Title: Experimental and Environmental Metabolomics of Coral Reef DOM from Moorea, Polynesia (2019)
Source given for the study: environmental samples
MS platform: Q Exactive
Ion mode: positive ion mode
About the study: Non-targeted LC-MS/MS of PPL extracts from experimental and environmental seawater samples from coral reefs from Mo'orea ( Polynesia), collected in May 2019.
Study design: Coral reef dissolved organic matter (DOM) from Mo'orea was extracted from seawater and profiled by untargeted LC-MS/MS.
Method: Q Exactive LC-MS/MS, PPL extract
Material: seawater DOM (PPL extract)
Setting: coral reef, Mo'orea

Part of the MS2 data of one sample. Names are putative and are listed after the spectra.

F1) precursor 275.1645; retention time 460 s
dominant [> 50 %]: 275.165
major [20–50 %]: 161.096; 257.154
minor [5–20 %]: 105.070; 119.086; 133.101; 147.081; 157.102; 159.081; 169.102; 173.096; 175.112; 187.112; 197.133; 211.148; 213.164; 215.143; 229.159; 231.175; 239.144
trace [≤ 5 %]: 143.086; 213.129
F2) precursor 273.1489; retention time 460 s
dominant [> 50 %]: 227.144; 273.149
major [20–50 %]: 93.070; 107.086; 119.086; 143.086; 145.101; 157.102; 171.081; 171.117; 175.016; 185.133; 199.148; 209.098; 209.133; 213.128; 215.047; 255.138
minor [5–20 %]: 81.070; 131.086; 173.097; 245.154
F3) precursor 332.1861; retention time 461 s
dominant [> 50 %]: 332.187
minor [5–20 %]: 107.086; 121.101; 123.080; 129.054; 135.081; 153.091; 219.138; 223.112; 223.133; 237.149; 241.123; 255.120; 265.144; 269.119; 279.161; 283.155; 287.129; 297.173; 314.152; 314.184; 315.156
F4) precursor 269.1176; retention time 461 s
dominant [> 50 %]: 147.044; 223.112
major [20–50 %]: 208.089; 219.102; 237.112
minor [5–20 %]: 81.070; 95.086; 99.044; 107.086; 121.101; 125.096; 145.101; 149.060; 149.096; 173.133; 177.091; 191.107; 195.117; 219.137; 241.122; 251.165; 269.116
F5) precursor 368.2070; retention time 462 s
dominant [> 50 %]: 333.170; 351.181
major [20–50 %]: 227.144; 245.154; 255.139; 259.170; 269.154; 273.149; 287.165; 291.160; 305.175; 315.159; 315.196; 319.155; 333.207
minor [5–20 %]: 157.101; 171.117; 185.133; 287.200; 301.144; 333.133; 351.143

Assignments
F1 (275.1645): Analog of Damsin (C=C1C(=O)OC2C1CCC(C)C1CCC(=O)C12C); mass difference +26.0157, +C2H2. (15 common, 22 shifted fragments) Ion C17H23O3+, neutral C17H22O3. Reads as C2H2 more (two carbons and a double bond). The scaffold is a hypothesis.
Fragment ions: 105.070 C8H9+; 119.086 C9H11+; 133.101 C10H13+; 143.086 C11H11+; 147.081 C10H11O+; 157.102 C12H13+; 159.081 C11H11O+; 161.096 C11H13O+; 169.102 C13H13+; 173.096 C12H13O+; 175.112 C12H15O+; 187.112 C13H15O+ loss of C4H8O2; 197.133 C15H17+ loss of C2H6O3; 211.148 C16H19+ loss of CH2O2 + H2O; 213.164 C16H21+ loss of CH2O3; 215.143 C15H19O+ loss of C2H4O2; 229.159 C16H21O+ loss of CH2O2; 239.144 C17H19O+ loss of 2 H2O; 257.154 C17H21O2+ loss of H2O; 275.165 C17H23O3+ precursor
F2 (273.1489): The ion is C17H21O3+. Confidence 0.99.
Fragment ions: 81.070 C6H9+; 93.070 C7H9+; 107.086 C8H11+; 119.086 C9H11+; 131.086 C10H11+; 143.086 C11H11+; 145.101 C11H13+; 157.102 C12H13+; 171.081 C12H11O+; 171.117 C13H15+; 173.097 C12H13O+; 185.133 C14H17+ loss of C3H4O3; 199.148 C15H19+ loss of C2H2O3; 209.133 C16H17+ loss of CH2O2 + H2O; 213.128 C15H17O+ loss of C2H4O2; 227.144 C16H19O+ loss of CH2O2; 245.154 C16H21O2+ loss of CO; 255.138 C17H19O2+ loss of H2O; 273.149 C17H21O3+ precursor
F3 (332.1861): The ion is C19H26NO4+. Confidence 1.00.
Fragment ions: 107.086 C8H11+; 121.101 C9H13+; 123.080 C8H11O+; 129.054 C6H9O3+; 135.081 C9H11O+; 153.091 C9H13O2+; 219.138 C14H19O2+; 223.112 C16H15O+; 223.133 C13H19O3+; 237.149 C14H21O3+ loss of C5H5NO; 241.123 C16H17O2+ loss of C3H9NO2; 265.144 C15H21O4+ loss of C4H5N; 279.161 C19H21NO+•; 287.129 C17H19O4+ loss of C2H7N; 297.173 C19H23NO2+•; 314.152 C19H22O4+•; 332.187 C19H26NO4+ precursor
F4 (269.1176): The ion is C17H17O3+.
Fragment ions: 81.070 C6H9+; 95.086 C7H11+; 99.044 C5H7O2+; 107.086 C8H11+; 121.101 C9H13+; 145.101 C11H13+; 147.044 C9H7O2+; 149.060 C9H9O2+; 149.096 C10H13O+; 177.091 C11H13O2+ loss of C6H4O; 195.117 C15H15+ loss of C2H2O3; 208.089 C15H12O+•; 219.102 C13H15O3+ loss of C4H2; 223.112 C16H15O+ loss of CH2O2; 241.122 C16H17O2+ loss of CO; 269.116 C17H17O3+ precursor
F5 (368.2070): Ion C19H30NO6+, likely [M+NH4]+ of C19H26O6; structure open. Confidence 0.97.
Fragment ions: 157.101 C12H13+; 171.117 C13H15+; 185.133 C14H17+; 227.144 C16H19O+; 245.154 C16H21O2+; 255.139 C17H19O2+; 259.170 C17H23O2+; 269.154 C18H21O2+ loss of CH9NO4; 273.149 C17H21O3+ loss of C2H9NO3; 287.165 C18H23O3+ loss of CH7NO3; 291.160 C17H23O4+ loss of C2H7NO2; 301.144 C18H21O4+ loss of CH9NO2; 305.175 C18H25O4+ loss of CH5NO2; 315.159 C19H23O4+ loss of 2 H2O + NH3; 319.155 C18H23O5+ loss of CH7NO; 333.170 C19H25O5+ loss of H2O + NH3; 351.181 C19H27O6+ loss of NH3
